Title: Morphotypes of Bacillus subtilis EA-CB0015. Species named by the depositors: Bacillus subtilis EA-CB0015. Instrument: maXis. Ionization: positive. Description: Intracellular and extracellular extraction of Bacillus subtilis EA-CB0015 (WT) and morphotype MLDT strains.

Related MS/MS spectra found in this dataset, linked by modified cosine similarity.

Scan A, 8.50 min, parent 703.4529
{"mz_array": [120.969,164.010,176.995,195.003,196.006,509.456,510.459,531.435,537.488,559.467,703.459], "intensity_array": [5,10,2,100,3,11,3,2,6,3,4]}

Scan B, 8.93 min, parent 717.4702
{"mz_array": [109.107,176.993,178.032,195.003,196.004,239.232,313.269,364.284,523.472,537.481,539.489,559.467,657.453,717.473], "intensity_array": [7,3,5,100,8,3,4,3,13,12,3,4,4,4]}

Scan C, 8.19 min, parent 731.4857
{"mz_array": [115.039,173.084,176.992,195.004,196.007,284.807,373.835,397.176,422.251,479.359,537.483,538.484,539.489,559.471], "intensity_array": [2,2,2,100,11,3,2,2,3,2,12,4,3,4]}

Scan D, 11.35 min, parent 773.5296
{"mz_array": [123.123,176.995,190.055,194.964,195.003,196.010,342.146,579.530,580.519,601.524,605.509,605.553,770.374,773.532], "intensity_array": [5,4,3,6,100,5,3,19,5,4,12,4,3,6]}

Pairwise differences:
C - A: 28.033 (+C2H4)
D - C: 42.044 (+C3H6)
B - A: 14.017 (+CH2)

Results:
C: C37H73NaO10P+; most likely C37H73O10P as [M+Na]+. No structure assigned. Likely class: Glycerophospholipids. Confidence 0.94.
A: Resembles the [M+Na]+ spectrum of PG 32:0 (m/z 745.4990); the precursor differs by -C3H6. (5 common, 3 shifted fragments) That gives C35H69O10P ([M+Na]+). The formula is firmer than the structure.
D: C40H79NaO10P+; most likely C40H79O10P as [M+Na]+. No structure assigned.
B: analog of A with +CH2: C36H71O10P as [M+Na]+ (level 3).
